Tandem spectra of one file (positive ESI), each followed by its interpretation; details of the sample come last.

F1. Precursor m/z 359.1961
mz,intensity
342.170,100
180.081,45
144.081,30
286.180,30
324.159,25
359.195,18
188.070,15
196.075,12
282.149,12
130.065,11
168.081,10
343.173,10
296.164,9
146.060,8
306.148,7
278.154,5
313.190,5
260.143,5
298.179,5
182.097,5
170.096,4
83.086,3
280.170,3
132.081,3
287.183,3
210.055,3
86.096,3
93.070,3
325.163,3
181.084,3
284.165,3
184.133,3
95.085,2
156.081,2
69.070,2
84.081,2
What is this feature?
Likely formula C20H26N2O4 ([M+H]+, ion C20H27N2O4+). Eluted at 212 s.
Annotated peaks: m/z 130.065 C9H8N+ | m/z 144.081 C10H10N+ | m/z 146.060 C9H8NO+ | m/z 168.081 C12H10N+ | m/z 180.081 C13H10N+ | m/z 182.097 C13H12N+ | m/z 188.070 C11H10NO2+ | m/z 196.075 C13H10NO+ | m/z 260.143 C19H18N+ loss of CH9NO4 | m/z 278.154 C19H20NO+ loss of CH7NO3 | m/z 282.149 C18H20NO2+ loss of C2H7NO2 | m/z 286.180 C18H24NO2+ loss of C2H3NO2 | m/z 296.164 C19H22NO2+ loss of CH5NO2 | m/z 298.179 C19H24NO2+ loss of CH3NO2 | m/z 306.148 C20H20NO2+ loss of 2 H2O + NH3 | m/z 313.190 C19H25N2O2+ loss of CH2O2 | m/z 324.159 C20H22NO3+ loss of H2O + NH3 | m/z 342.170 C20H24NO4+ loss of NH3 | m/z 359.195 C20H27N2O4+ (precursor)
Ranked candidates for C20H26N2O4 [M+H]+: O=C(O)CCCCCCCC1NC(C(=O)O)Cc2c1[nH]c1ccccc21 (in silico), p=0.17 | other, p=0.83

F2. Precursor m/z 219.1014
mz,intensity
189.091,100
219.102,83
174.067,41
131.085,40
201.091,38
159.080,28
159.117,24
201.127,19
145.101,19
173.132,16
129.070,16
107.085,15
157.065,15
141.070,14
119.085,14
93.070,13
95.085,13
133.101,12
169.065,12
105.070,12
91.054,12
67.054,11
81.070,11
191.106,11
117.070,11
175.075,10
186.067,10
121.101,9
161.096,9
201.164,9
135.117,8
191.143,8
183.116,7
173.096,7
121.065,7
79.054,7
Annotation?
Ion formula C13H15O3+; adduct and structure open. Eluted at 212 s.
Annotated peaks: m/z 67.054 C5H7+ | m/z 79.054 C6H7+ | m/z 81.070 C6H9+ | m/z 91.054 C7H7+ | m/z 93.070 C7H9+ | m/z 95.085 C7H11+ | m/z 105.070 C8H9+ | m/z 107.085 C8H11+ | m/z 117.070 C9H9+ | m/z 119.085 C9H11+ | m/z 121.065 C8H9O+ loss of C5H6O2 | m/z 121.101 C9H13+ loss of C4H2O3 | m/z 129.070 C10H9+ loss of C3H6O3 | m/z 131.085 C10H11+ loss of C3H4O3 | m/z 133.101 C10H13+ loss of C3H2O3 | m/z 135.117 C10H15+ loss of C3O3 | m/z 141.070 C11H9+ loss of C2H6O3 | m/z 145.101 C11H13+ loss of C2H2O3 | m/z 157.065 C11H9O+ loss of C2H6O2 | m/z 159.080 C11H11O+ loss of C2H4O2 | m/z 161.096 C11H13O+ loss of C2H2O2 | m/z 169.065 C12H9O+ loss of CH6O2 | m/z 173.096 C12H13O+ loss of CH2O2 | m/z 174.067 C11H10O2+• | m/z 175.075 C11H11O2+ loss of C2H4O | m/z 189.091 C12H13O2+ loss of CH2O | m/z 191.106 C12H15O2+ loss of CO | m/z 201.091 C13H13O2+ loss of H2O | m/z 219.102 C13H15O3+ (precursor)

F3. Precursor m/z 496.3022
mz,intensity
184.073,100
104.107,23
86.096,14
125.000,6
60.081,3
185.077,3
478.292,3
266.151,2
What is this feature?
Lipid PC 15:0 (C23H46NO8P, [M+H]+); chains and positions are not fixed. Eluted at 221 s.
Annotated peaks: m/z 86.096 C5H12N+ | m/z 104.107 C5H14NO+ | m/z 125.000 C2H6O4P+ | m/z 184.073 C5H15NO4P+

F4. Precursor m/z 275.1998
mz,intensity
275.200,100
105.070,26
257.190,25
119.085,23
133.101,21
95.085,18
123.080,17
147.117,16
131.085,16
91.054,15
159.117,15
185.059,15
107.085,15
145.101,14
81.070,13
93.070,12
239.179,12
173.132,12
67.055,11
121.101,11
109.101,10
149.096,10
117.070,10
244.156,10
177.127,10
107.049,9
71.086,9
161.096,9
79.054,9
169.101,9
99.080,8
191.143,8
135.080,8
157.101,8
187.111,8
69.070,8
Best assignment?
Ion formula C18H27O2+; adduct and structure open. Likely class: Fatty Acyls. Eluted at 213 s.
Annotated peaks: m/z 67.055 C5H7+ | m/z 69.070 C5H9+ | m/z 71.086 C5H11+ | m/z 79.054 C6H7+ | m/z 81.070 C6H9+ | m/z 91.054 C7H7+ | m/z 93.070 C7H9+ | m/z 95.085 C7H11+ | m/z 99.080 C6H11O+ | m/z 105.070 C8H9+ | m/z 107.049 C7H7O+ | m/z 107.085 C8H11+ | m/z 109.101 C8H13+ | m/z 117.070 C9H9+ | m/z 119.085 C9H11+ | m/z 121.101 C9H13+ | m/z 123.080 C8H11O+ | m/z 131.085 C10H11+ | m/z 133.101 C10H13+ | m/z 135.080 C9H11O+ | m/z 145.101 C11H13+ | m/z 147.117 C11H15+ | m/z 149.096 C10H13O+ | m/z 157.101 C12H13+ | m/z 159.117 C12H15+ | m/z 161.096 C11H13O+ | m/z 173.132 C13H17+ | m/z 177.127 C12H17O+ loss of C6H10O | m/z 187.111 C13H15O+ loss of C5H12O | m/z 191.143 C13H19O+ loss of C5H8O | m/z 239.179 C18H23+ loss of 2 H2O | m/z 257.190 C18H25O+ loss of H2O | m/z 275.200 C18H27O2+ (precursor)

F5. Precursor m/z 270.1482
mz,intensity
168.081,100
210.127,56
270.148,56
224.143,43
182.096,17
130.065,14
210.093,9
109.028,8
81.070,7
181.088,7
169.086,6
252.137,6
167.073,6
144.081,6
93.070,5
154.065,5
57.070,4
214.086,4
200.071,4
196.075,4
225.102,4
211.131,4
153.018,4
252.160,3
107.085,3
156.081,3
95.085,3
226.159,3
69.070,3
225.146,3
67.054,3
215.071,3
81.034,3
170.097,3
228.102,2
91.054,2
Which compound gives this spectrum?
Ion formula C17H20NO2+; adduct and structure open. Eluted at 220 s.
Annotated peaks: m/z 57.070 C4H9+ | m/z 81.070 C6H9+ | m/z 93.070 C7H9+ | m/z 109.028 C6H5O2+ | m/z 130.065 C9H8N+ | m/z 144.081 C10H10N+ | m/z 154.065 C11H8N+ | m/z 168.081 C12H10N+ | m/z 182.096 C13H12N+ loss of C4H8O2 | m/z 210.127 C15H16N+ loss of C2H4O2 | m/z 214.086 C13H12NO2+ loss of C4H8 | m/z 224.143 C16H18N+ loss of CH2O2 | m/z 252.137 C17H18NO+ loss of H2O | m/z 270.148 C17H20NO2+ (precursor)

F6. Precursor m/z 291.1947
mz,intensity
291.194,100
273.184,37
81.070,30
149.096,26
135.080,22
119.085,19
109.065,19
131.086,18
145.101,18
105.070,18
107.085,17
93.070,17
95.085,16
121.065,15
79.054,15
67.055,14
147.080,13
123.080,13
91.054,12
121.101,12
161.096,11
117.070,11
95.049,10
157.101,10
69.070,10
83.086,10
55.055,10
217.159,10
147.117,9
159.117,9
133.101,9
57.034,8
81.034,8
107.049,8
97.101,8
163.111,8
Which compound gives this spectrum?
Ion formula C18H27O3+; adduct and structure open. Eluted at 218 s.
Annotated peaks: m/z 55.055 C4H7+ | m/z 57.034 C3H5O+ | m/z 67.055 C5H7+ | m/z 69.070 C5H9+ | m/z 79.054 C6H7+ | m/z 81.034 C5H5O+ | m/z 81.070 C6H9+ | m/z 83.086 C6H11+ | m/z 91.054 C7H7+ | m/z 93.070 C7H9+ | m/z 95.049 C6H7O+ | m/z 95.085 C7H11+ | m/z 97.101 C7H13+ | m/z 105.070 C8H9+ | m/z 107.049 C7H7O+ | m/z 107.085 C8H11+ | m/z 109.065 C7H9O+ | m/z 117.070 C9H9+ | m/z 119.085 C9H11+ | m/z 121.065 C8H9O+ | m/z 121.101 C9H13+ | m/z 123.080 C8H11O+ | m/z 131.086 C10H11+ | m/z 133.101 C10H13+ | m/z 135.080 C9H11O+ | m/z 145.101 C11H13+ | m/z 147.080 C10H11O+ | m/z 147.117 C11H15+ | m/z 149.096 C10H13O+ | m/z 157.101 C12H13+ | m/z 159.117 C12H15+ | m/z 161.096 C11H13O+ | m/z 163.111 C11H15O+ | m/z 217.159 C15H21O+ loss of C3H6O2 | m/z 273.184 C18H25O2+ loss of H2O | m/z 291.194 C18H27O3+ (precursor)

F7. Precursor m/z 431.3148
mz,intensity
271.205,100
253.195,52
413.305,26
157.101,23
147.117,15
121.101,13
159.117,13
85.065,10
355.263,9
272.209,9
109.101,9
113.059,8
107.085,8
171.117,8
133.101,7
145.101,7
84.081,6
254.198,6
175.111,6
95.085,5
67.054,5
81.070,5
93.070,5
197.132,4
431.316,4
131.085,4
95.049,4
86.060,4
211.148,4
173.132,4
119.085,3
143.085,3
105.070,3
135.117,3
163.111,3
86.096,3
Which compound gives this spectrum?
Ion formula C27H43O4+; adduct and structure open. Eluted at 218 s.
Annotated peaks: m/z 67.054 C5H7+ | m/z 81.070 C6H9+ | m/z 85.065 C5H9O+ | m/z 93.070 C7H9+ | m/z 95.049 C6H7O+ | m/z 95.085 C7H11+ | m/z 107.085 C8H11+ | m/z 109.101 C8H13+ | m/z 113.059 C6H9O2+ | m/z 121.101 C9H13+ | m/z 131.085 C10H11+ | m/z 133.101 C10H13+ | m/z 145.101 C11H13+ | m/z 147.117 C11H15+ | m/z 157.101 C12H13+ | m/z 159.117 C12H15+ | m/z 171.117 C13H15+ | m/z 175.111 C12H15O+ | m/z 197.132 C15H17+ | m/z 253.195 C19H25+ | m/z 271.205 C19H27O+ | m/z 355.263 C24H35O2+ loss of C3H8O2 | m/z 413.305 C27H41O3+ loss of H2O | m/z 431.316 C27H43O4+ (precursor)

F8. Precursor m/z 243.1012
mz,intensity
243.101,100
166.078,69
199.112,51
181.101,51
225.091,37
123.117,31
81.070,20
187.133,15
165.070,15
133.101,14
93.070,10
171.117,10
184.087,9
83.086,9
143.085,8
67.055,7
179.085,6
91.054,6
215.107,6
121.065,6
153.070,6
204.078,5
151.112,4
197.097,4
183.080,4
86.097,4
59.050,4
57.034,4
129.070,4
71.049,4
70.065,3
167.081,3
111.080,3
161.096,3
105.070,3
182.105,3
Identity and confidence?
Ion formula C15H15O3+; adduct and structure open. Eluted at 211 s.
Annotated peaks: m/z 57.034 C3H5O+ | m/z 59.050 C3H7O+ | m/z 67.055 C5H7+ | m/z 71.049 C4H7O+ | m/z 81.070 C6H9+ | m/z 91.054 C7H7+ | m/z 93.070 C7H9+ | m/z 105.070 C8H9+ | m/z 111.080 C7H11O+ | m/z 121.065 C8H9O+ | m/z 129.070 C10H9+ | m/z 143.085 C11H11+ | m/z 153.070 C12H9+ loss of C3H6O3 | m/z 161.096 C11H13O+ loss of C4H2O2 | m/z 165.070 C13H9+ loss of C2H6O3 | m/z 166.078 C13H10+• | m/z 171.117 C13H15+ loss of C2O3 | m/z 179.085 C14H11+ loss of CH2O2 + H2O | m/z 181.101 C14H13+ loss of CH2O3 | m/z 183.080 C13H11O+ loss of C2H4O2 | m/z 184.087 C13H12O+• | m/z 197.097 C14H13O+ loss of CH2O2 | m/z 199.112 C14H15O+ loss of CO2 | m/z 215.107 C14H15O2+ loss of CO | m/z 225.091 C15H13O2+ loss of H2O | m/z 243.101 C15H15O3+ (precursor)

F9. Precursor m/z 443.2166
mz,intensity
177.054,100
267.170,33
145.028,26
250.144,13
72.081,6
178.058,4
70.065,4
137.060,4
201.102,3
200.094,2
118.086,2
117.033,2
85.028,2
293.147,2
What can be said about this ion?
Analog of Diferuloyl putrescine (COc1cc(C=CC(=O)NCCCCNC(=O)C=Cc2ccc(O)c(OC)c2)ccc1O); mass difference +2.0157, +H2. Formula C24H30N2O6, [M+H]+. Suggests two more hydrogens (a reduced form). The scaffold is a hypothesis. Eluted at 217 s.
Annotated peaks: m/z 117.033 C8H5O+ | m/z 145.028 C9H5O2+ | m/z 177.054 C10H9O3+ | m/z 250.144 C14H20NO3+ | m/z 267.170 C14H23N2O3+

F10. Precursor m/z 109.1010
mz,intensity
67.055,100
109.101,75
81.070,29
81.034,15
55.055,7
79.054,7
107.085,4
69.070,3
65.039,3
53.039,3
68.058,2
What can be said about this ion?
Ion formula C8H13+; adduct and structure open. Eluted at 212 s.
Annotated peaks: m/z 55.055 C4H7+ loss of C4H6 | m/z 67.055 C5H7+ loss of C3H6 | m/z 79.054 C6H7+ loss of C2H6 | m/z 81.070 C6H9+ loss of C2H4 | m/z 109.101 C8H13+ (precursor)

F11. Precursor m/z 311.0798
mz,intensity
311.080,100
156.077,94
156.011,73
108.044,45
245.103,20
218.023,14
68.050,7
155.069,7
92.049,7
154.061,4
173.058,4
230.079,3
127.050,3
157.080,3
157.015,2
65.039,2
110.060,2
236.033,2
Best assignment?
Sulfadimethoxine, C12H14N4O4S, [M+H]+, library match (level 2). SMILES COc1cc(NS(=O)(=O)c2ccc(N)cc2)nc(OC)n1 The spectrum does not separate it from Sulfadoxine (COc1ncnc(NS(=O)(=O)c2ccc(N)cc2)c1OC). Eluted at 219 s.
Annotated peaks: m/z 65.039 C5H5+ | m/z 92.049 C6H6N+ | m/z 108.044 C6H6NO+ | m/z 110.060 C6H8NO+ | m/z 127.050 C5H7N2O2+ | m/z 154.061 C6H8N3O2+ | m/z 156.011 C6H6NO2S+ | m/z 156.077 C6H10N3O2+ | m/z 218.023 C6H8N3O4S+ loss of C6H7N | m/z 245.103 C12H13N4O2+ loss of H2O2S | m/z 311.080 C12H15N4O4S+ (precursor)

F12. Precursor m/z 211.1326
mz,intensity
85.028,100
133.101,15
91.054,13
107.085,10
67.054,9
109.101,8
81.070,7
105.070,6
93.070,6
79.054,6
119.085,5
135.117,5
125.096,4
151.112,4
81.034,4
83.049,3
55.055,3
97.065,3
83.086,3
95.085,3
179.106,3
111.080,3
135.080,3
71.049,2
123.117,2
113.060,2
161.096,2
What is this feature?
Ion formula C12H19O3+; adduct and structure open. Eluted at 211 s.
Annotated peaks: m/z 67.054 C5H7+ | m/z 79.054 C6H7+ | m/z 81.070 C6H9+ | m/z 85.028 C4H5O2+ | m/z 91.054 C7H7+ | m/z 93.070 C7H9+ | m/z 105.070 C8H9+ | m/z 107.085 C8H11+ | m/z 109.101 C8H13+ | m/z 119.085 C9H11+ loss of C3H8O3 | m/z 125.096 C8H13O+ loss of C4H6O2 | m/z 133.101 C10H13+ loss of C2H6O3 | m/z 135.117 C10H15+ loss of C2H4O3 | m/z 151.112 C10H15O+ loss of C2H4O2

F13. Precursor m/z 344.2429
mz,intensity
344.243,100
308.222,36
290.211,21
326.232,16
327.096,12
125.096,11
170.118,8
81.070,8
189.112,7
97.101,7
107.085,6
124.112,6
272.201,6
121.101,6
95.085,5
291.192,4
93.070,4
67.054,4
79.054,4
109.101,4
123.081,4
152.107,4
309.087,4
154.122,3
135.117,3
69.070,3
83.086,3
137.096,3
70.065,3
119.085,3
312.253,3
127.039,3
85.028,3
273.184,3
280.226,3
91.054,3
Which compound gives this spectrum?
Ion formula C18H34NO5+; adduct and structure open. Eluted at 210 s.
Annotated peaks: m/z 67.054 C5H7+ | m/z 69.070 C5H9+ | m/z 70.065 C4H8N+ | m/z 79.054 C6H7+ | m/z 81.070 C6H9+ | m/z 83.086 C6H11+ | m/z 85.028 C4H5O2+ | m/z 91.054 C7H7+ | m/z 93.070 C7H9+ | m/z 95.085 C7H11+ | m/z 97.101 C7H13+ | m/z 107.085 C8H11+ | m/z 109.101 C8H13+ | m/z 119.085 C9H11+ | m/z 121.101 C9H13+ | m/z 123.081 C8H11O+ | m/z 124.112 C8H14N+ | m/z 125.096 C8H13O+ | m/z 127.039 C6H7O3+ | m/z 135.117 C10H15+ | m/z 137.096 C9H13O+ | m/z 152.107 C9H14NO+ | m/z 154.122 C9H16NO+ | m/z 170.118 C9H16NO2+ | m/z 189.112 C9H17O4+ | m/z 272.201 C18H26NO+ loss of H8O4 | m/z 273.184 C18H25O2+ loss of H9NO3 | m/z 280.226 C17H30NO2+ loss of CH2O2 + H2O | m/z 290.211 C18H28NO2+ loss of 3 H2O | m/z 308.222 C18H30NO3+ loss of 2 H2O | m/z 326.232 C18H32NO4+ loss of H2O | m/z 344.243 C18H34NO5+ (precursor)

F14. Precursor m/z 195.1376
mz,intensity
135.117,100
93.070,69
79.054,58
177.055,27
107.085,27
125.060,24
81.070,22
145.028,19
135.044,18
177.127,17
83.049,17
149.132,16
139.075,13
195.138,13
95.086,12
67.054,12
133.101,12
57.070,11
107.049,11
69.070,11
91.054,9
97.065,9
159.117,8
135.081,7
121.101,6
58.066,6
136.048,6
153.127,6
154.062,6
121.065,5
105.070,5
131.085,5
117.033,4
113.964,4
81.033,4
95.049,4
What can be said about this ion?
Ion formula C12H19O2+; adduct and structure open. Eluted at 220 s.
Annotated peaks: m/z 57.070 C4H9+ | m/z 67.054 C5H7+ | m/z 69.070 C5H9+ | m/z 79.054 C6H7+ | m/z 81.033 C5H5O+ | m/z 81.070 C6H9+ | m/z 83.049 C5H7O+ | m/z 91.054 C7H7+ | m/z 93.070 C7H9+ | m/z 95.049 C6H7O+ | m/z 95.086 C7H11+ | m/z 97.065 C6H9O+ loss of C6H10O | m/z 105.070 C8H9+ loss of C4H10O2 | m/z 107.049 C7H7O+ loss of C5H12O | m/z 107.085 C8H11+ loss of C4H8O2 | m/z 121.065 C8H9O+ loss of C4H10O | m/z 121.101 C9H13+ loss of C3H6O2 | m/z 125.060 C7H9O2+ loss of C5H10 | m/z 131.085 C10H11+ loss of C2H8O2 | m/z 133.101 C10H13+ loss of C2H6O2 | m/z 135.081 C9H11O+ loss of C3H8O | m/z 135.117 C10H15+ loss of C2H4O2 | m/z 139.075 C8H11O2+ loss of C4H8 | m/z 149.132 C11H17+ loss of CH2O2 | m/z 153.127 C10H17O+ loss of C2H2O | m/z 159.117 C12H15+ loss of 2 H2O | m/z 177.127 C12H17O+ loss of H2O | m/z 195.138 C12H19O2+ (precursor)

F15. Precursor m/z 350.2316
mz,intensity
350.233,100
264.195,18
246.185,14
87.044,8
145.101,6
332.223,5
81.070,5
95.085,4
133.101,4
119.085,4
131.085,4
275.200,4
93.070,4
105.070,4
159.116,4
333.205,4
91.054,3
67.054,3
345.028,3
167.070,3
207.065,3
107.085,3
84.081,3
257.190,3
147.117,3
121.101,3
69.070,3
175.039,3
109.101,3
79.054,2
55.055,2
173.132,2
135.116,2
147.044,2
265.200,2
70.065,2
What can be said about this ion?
Ion formula C20H32NO4+; adduct and structure open. Eluted at 224 s.
Annotated peaks: m/z 55.055 C4H7+ | m/z 67.054 C5H7+ | m/z 69.070 C5H9+ | m/z 70.065 C4H8N+ | m/z 79.054 C6H7+ | m/z 81.070 C6H9+ | m/z 84.081 C5H10N+ | m/z 87.044 C4H7O2+ | m/z 91.054 C7H7+ | m/z 93.070 C7H9+ | m/z 95.085 C7H11+ | m/z 105.070 C8H9+ | m/z 107.085 C8H11+ | m/z 109.101 C8H13+ | m/z 119.085 C9H11+ | m/z 121.101 C9H13+ | m/z 131.085 C10H11+ | m/z 133.101 C10H13+ | m/z 135.116 C10H15+ | m/z 145.101 C11H13+ | m/z 147.044 C9H7O2+ | m/z 147.117 C11H15+ | m/z 159.116 C12H15+ | m/z 167.070 C9H11O3+ | m/z 173.132 C13H17+ | m/z 175.039 C10H7O3+ | m/z 207.065 C11H11O4+ | m/z 246.185 C16H24NO+ | m/z 257.190 C18H25O+ loss of C2H7NO3 | m/z 264.195 C16H26NO2+ loss of C4H6O2 | m/z 275.200 C18H27O2+ loss of C2H5NO2 | m/z 332.223 C20H30NO3+ loss of H2O | m/z 333.205 C20H29O4+ loss of NH3 | m/z 350.233 C20H32NO4+ (precursor)

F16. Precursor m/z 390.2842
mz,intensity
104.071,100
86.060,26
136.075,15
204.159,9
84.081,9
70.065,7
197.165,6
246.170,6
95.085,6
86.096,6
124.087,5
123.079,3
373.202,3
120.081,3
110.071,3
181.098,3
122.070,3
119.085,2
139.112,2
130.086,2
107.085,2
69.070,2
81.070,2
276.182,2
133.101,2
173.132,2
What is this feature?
Best formula C20H39NO6 as [M+H]+; not identified further. Eluted at 221 s.
Annotated peaks: m/z 70.065 C4H8N+ | m/z 84.081 C5H10N+ | m/z 86.060 C4H8NO+ | m/z 86.096 C5H12N+ | m/z 95.085 C7H11+ | m/z 104.071 C4H10NO2+ | m/z 136.075 C8H10NO+ | m/z 204.159 C10H22NO3+ | m/z 246.170 C12H24NO4+

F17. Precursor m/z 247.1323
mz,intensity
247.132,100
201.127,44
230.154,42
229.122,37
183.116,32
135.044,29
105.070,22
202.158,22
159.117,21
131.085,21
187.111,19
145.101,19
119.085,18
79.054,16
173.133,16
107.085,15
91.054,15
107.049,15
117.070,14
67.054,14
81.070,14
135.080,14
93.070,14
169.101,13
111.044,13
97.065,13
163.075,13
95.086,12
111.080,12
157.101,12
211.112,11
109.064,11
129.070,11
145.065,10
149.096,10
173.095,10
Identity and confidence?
Ion formula C15H19O3+; adduct and structure open. Eluted at 215 s.
Annotated peaks: m/z 67.054 C5H7+ | m/z 79.054 C6H7+ | m/z 81.070 C6H9+ | m/z 91.054 C7H7+ | m/z 93.070 C7H9+ | m/z 95.086 C7H11+ | m/z 97.065 C6H9O+ | m/z 105.070 C8H9+ | m/z 107.049 C7H7O+ | m/z 107.085 C8H11+ | m/z 109.064 C7H9O+ | m/z 111.044 C6H7O2+ | m/z 111.080 C7H11O+ | m/z 117.070 C9H9+ | m/z 119.085 C9H11+ | m/z 129.070 C10H9+ | m/z 131.085 C10H11+ | m/z 135.044 C8H7O2+ | m/z 135.080 C9H11O+ | m/z 145.065 C10H9O+ | m/z 145.101 C11H13+ | m/z 149.096 C10H13O+ loss of C5H6O2 | m/z 157.101 C12H13+ loss of C3H6O3 | m/z 159.117 C12H15+ loss of C3H4O3 | m/z 163.075 C10H11O2+ loss of C5H8O | m/z 169.101 C13H13+ loss of C2H6O3 | m/z 173.095 C12H13O+ loss of C3H6O2 | m/z 173.133 C13H17+ loss of C2H2O3 | m/z 183.116 C14H15+ loss of CH2O2 + H2O | m/z 187.111 C13H15O+ loss of C2H4O2 | m/z 201.127 C14H17O+ loss of CH2O2 | m/z 211.112 C15H15O+ loss of 2 H2O | m/z 229.122 C15H17O2+ loss of H2O | m/z 247.132 C15H19O3+ (precursor)

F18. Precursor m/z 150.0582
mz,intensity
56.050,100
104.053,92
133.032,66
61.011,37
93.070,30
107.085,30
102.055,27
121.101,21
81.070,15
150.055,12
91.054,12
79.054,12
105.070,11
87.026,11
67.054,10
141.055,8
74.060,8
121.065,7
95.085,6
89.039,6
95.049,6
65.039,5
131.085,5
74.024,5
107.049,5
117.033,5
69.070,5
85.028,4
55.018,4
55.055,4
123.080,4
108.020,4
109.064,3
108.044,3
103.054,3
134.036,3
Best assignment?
[M+H]+ of C5H11NO2S: Methionine, CSCCC(N)C(=O)O. Eluted at 215 s.
Annotated peaks: m/z 55.018 C3H3O+ loss of C2H9NOS | m/z 55.055 C4H7+ loss of CH5NO2S | m/z 56.050 C3H6N+ loss of C2H6O2S | m/z 61.011 C2H5S+ loss of C3H7NO2 | m/z 65.039 C5H5+ loss of H7NO2S | m/z 67.054 C5H7+ loss of H5NO2S | m/z 69.070 C5H9+ loss of H3NO2S | m/z 74.024 C2H4NO2+ loss of C3H8S | m/z 74.060 C3H8NO+ loss of C2H4OS | m/z 85.028 C4H5O2+ loss of CH7NS | m/z 87.026 C4H7S+ loss of CH5NO2 | m/z 102.055 C4H8NO2+ loss of CH4S | m/z 104.053 C4H10NS+ loss of CH2O2 | m/z 133.032 C5H9O2S+ loss of NH3
Ranked candidates for C5H11NO2S [M+H]+: Methionine, CSCCC(N)C(=O)O, p=0.98 | other, p=0.02

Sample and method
Source given for the study: C57BL/6N
Mass spectrometer: Q Exactive
Preparation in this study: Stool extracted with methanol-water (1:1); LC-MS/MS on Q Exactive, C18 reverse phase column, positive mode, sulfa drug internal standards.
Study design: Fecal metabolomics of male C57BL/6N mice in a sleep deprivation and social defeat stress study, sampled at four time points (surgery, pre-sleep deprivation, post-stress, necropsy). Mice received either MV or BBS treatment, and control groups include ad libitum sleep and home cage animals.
Material: control food
Latitude and longitude as deposited: 42.06 N, 87.67 W
Time: post stress
Method: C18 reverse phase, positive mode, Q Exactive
Extract: methanol-water (1:1)
Title: ONR Primary - Stool
Repository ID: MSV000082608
